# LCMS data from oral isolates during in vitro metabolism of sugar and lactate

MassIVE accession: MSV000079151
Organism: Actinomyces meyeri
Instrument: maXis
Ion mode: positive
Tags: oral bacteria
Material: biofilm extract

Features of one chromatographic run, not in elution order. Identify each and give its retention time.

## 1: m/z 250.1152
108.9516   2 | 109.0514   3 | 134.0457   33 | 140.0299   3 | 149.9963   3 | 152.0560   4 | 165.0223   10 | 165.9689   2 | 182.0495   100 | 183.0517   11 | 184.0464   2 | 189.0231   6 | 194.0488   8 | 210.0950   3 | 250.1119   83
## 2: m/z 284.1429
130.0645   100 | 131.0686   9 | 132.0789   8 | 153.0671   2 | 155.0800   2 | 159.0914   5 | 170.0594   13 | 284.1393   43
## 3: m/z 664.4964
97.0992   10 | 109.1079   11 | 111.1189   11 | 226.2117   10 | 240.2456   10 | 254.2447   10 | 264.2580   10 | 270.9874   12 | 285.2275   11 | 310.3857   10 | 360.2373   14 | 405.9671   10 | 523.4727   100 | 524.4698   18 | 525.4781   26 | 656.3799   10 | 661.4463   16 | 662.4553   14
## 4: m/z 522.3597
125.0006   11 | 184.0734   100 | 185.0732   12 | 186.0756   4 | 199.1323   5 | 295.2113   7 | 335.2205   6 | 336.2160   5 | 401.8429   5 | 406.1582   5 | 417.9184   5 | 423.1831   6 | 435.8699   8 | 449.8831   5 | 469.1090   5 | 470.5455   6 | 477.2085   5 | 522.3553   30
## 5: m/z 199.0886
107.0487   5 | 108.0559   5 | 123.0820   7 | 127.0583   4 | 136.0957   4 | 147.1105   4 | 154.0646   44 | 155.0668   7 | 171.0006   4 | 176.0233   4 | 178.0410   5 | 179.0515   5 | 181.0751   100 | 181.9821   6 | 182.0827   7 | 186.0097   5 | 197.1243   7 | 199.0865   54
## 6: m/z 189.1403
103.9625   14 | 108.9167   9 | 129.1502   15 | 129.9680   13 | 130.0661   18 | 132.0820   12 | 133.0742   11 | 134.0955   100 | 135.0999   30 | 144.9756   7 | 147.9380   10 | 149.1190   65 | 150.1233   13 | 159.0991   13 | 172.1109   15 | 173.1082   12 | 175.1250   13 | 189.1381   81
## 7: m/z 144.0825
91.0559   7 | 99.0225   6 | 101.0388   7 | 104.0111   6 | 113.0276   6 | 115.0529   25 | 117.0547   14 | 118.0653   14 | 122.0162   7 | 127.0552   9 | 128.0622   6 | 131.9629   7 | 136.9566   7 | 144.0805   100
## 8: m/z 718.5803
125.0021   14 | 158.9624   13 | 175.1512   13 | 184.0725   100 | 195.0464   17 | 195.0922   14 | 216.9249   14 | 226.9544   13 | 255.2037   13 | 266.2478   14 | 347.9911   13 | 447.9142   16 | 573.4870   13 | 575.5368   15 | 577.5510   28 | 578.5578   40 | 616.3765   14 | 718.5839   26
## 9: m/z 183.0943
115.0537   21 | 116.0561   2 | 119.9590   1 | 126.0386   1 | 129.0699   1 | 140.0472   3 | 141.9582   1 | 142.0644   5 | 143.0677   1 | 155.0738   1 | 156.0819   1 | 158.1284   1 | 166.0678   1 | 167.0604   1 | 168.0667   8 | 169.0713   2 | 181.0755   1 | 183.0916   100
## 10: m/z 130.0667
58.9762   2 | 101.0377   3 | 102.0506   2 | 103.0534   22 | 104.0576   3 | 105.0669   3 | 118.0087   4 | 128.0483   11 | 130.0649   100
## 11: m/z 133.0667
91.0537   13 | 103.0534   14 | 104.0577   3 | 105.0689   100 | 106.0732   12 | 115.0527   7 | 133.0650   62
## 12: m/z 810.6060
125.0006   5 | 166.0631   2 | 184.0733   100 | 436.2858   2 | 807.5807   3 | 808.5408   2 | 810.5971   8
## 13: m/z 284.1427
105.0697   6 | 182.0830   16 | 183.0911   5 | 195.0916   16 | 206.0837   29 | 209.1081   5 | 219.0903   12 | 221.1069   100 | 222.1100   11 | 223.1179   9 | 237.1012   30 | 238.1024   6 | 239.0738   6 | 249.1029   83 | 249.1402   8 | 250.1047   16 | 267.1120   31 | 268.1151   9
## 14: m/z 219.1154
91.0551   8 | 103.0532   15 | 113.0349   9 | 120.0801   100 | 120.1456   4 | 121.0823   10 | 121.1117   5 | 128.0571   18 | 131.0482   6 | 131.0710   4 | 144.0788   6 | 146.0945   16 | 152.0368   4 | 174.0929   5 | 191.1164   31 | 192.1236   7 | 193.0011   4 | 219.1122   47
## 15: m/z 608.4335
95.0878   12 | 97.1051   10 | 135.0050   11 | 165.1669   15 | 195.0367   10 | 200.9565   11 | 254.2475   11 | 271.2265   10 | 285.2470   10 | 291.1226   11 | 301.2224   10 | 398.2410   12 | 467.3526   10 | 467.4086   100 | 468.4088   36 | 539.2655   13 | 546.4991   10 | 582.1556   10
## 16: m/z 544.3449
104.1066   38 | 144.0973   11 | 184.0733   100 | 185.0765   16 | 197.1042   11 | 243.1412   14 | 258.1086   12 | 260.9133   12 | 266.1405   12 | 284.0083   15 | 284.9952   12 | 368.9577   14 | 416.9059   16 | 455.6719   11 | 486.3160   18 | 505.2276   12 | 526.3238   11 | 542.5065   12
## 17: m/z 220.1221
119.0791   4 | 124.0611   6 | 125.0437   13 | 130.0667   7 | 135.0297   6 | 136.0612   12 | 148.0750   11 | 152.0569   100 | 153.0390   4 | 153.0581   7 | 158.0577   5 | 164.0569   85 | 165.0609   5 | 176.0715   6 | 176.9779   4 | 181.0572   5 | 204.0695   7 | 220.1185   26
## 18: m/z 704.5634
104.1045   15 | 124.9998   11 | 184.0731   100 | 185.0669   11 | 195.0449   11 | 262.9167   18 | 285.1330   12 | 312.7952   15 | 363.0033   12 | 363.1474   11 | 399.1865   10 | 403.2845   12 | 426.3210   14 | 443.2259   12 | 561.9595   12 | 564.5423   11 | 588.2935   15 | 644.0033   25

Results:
1 (250.1152): Ion C11H16N5S+, likely [M+H]+ of C11H15N5S; structure open. Class: Imidazopyrimidines. RT = 5.7 min.
Candidates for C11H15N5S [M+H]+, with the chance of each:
  N-(3-methylbut-2-enyl)-2-methylsulfanyl-7H-purin-6-amine, CSc1nc(NCC=C(C)C)c2[nH]cnc2n1 (34%)
  something else (66%)
Fragment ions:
  134.0457 C5H4N5+
  165.0223 C6H5N4S+
  182.0495 C6H8N5S+
  194.0488 C7H8N5S+
  250.1119 precursor
2 (284.1429): [M+H]+ of C16H17N3O2: cyclo(L-Trp-L-Pro), O=C1NC(Cc2c[nH]c3ccccc23)C(=O)N2CCCC12, or an isomer much like it. Class: Carboxylic acids and derivatives. RT = 4.0 min.
Candidates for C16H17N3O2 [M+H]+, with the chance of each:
  cyclo(L-Trp-L-Pro), O=C1NC(Cc2c[nH]c3ccccc23)C(=O)N2CCCC12 (95%)
  something else (5%)
Fragment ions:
  130.0645 C9H8N+
  132.0789 C9H10N+
  159.0914 C10H11N2+
  170.0594 C11H8NO+
  284.1393 precursor
3 (664.4964): Level 3: PE 30:0 | C35H70NO8P | [M+H]+. RT = 12.9 min.
Fragment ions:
  97.0992 C7H13+
  254.2447 C16H32NO+
  523.4727 C33H63O4+
  524.4698 C32H62NO4+
4 (522.3597): Composition C26H53NO7P+; not identified further. Class: Glycerophospholipids. RT = 9.3 min.
Fragment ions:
  125.0006 C2H6O4P+
  199.1323 C11H19O3+
  522.3553 precursor
5 (199.0886): Ion C12H11N2O+, likely [M+H]+ of C12H10N2O; structure open. RT = 3.0 min.
Candidates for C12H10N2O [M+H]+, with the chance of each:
  OCc1nccc2c1[nH]c1ccccc12 (16%)
  9H-pyrido[3,4-b]indol-3-ylmethanol, OCc1cc2c(cn1)[nH]c1ccccc12 (6%)
  something else (78%)
Fragment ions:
  107.0487 C7H7O+
  154.0646 C11H8N+
  181.0751 C12H9N2+
  199.0865 precursor
6 (189.1403): Composition C12H17N2+; not identified further. Confidence 0.99. RT = 12.9 min.
Fragment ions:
  130.0661 C9H8N+
  132.0820 C9H10N+
  133.0742 C8H9N2+
  134.0955 C9H12N+
  172.1109 C12H14N+
  173.1082 C11H13N2+
  189.1381 precursor
7 (144.0825): Composition C10H10N+; not identified further. RT = 8.0 min.
Fragment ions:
  101.0388 C8H5+
  115.0529 C9H7+
  118.0653 C8H8N+
  127.0552 C10H7+
  144.0805 precursor
8 (718.5803): Level 3: PC O-32:1 | C40H80NO7P | [M+H]+. RT = 12.2 min.
Fragment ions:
  184.0725 C5H15NO4P+
  266.2478 C17H32NO+
  573.4870 C37H65O4+
  577.5510 C38H73O3+
9 (183.0943): Best structure, with high confidence: Harman, Cc1nccc2c1[nH]c1ccccc12 (C12H10N2, [M+H]+). Class: Harmala alkaloids. RT = 3.4 min.
Candidates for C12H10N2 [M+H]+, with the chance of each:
  Harman, Cc1nccc2c1[nH]c1ccccc12 (92%)
  something else (8%)
Fragment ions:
  115.0537 C9H7+
  129.0699 C10H9+
  142.0644 C10H8N+
  167.0604 C11H7N2+
  183.0916 precursor
10 (130.0667): Composition C9H8N+; not identified further. RT = 5.1 min.
Fragment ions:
  101.0377 C8H5+
  103.0534 C8H7+
  130.0649 precursor
11 (133.0667): Composition C9H9O+; not identified further. Confidence 1.00. RT = 4.9 min.
Fragment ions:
  91.0537 C7H7+
  103.0534 C8H7+
  105.0689 C8H9+
  115.0527 C9H7+
  133.0650 precursor
12 (810.6060): PC 38:4, C46H84NO8P, [M+H]+; phosphatidylcholine by its class-specific fragments. RT = 12.2 min.
Fragment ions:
  125.0006 C2H6O4P+
  810.5971 precursor
13 (284.1427): Ion C16H18N3O2+, likely [M+H]+ of C16H17N3O2; structure open. Class: Harmala alkaloids. RT = 3.3 min.
Candidates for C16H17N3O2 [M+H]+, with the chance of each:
  NC(=O)C(CCO)Cc1nccc2c1[nH]c1ccccc12 (in silico) (16%)
  something else (84%)
Fragment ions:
  105.0697 C8H9+
  183.0911 C12H11N2+
  195.0916 C13H11N2+
  209.1081 C14H13N2+
  219.0903 C15H11N2+
  221.1069 C15H13N2+
  237.1012 C15H13N2O+
  249.1029 C16H13N2O+
  267.1120 C16H15N2O2+
14 (219.1154): Ion C12H15N2O2+, likely [M+H]+ of C12H14N2O2; structure open. Class: Carboxylic acids and derivatives. Confidence 0.94. RT = 2.9 min.
Candidates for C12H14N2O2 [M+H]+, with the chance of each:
  Cyclo(L-Phe-Ala), CC1NC(=O)C(Cc2ccccc2)NC1=O (45%)
  something else (55%)
Fragment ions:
  91.0551 C7H7+
  103.0532 C8H7+
  113.0349 C4H5N2O2+
  120.0801 C8H10N+
  131.0482 C9H7O+
  144.0788 C10H10N+
  146.0945 C10H12N+
  174.0929 C11H12NO+
  191.1164 C11H15N2O+
  219.1122 precursor
15 (608.4335): phosphatidylethanolamine; PE 26:0; C31H62NO8P; [M+H]+. RT = 12.8 min.
Fragment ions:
  254.2475 C16H32NO+
  271.2265 C16H31O3+
  467.4086 C29H55O4+
16 (544.3449): Lipid: LPC 20:4 (C28H50NO7P, [M+H]+). RT = 8.9 min.
Fragment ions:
  104.1066 C5H14NO+
  258.1086 C8H21NO6P+
  266.1405 C14H20NO4+
  526.3238 C28H49NO6P+
17 (220.1221): Ion C10H14N5O+, likely [M+H]+ of C10H13N5O; structure open. Confidence 0.93. RT = 3.9 min.
Candidates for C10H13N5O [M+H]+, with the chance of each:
  8-oxo-isopentenyladenine, CC(C)=CCNc1ncnc2[nH]c(=O)[nH]c12 (42%)
  6-(3-methylbut-2-enylimino)-3,5-dihydropurin-2-one, CC(C)=CCN=C1NC(=O)NC2=NC=NC21 (18%)
  something else (40%)
Fragment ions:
  125.0437 C4H5N4O+
  135.0297 C5H3N4O+
  136.0612 C5H6N5+
  152.0569 C5H6N5O+
  164.0569 C6H6N5O+
  220.1185 precursor
18 (704.5634): [M+H]+ of PC O-31:1, C39H78NO7P (rule-based lipid annotation). RT = 11.2 min.
Fragment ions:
  124.9998 C2H6O4P+
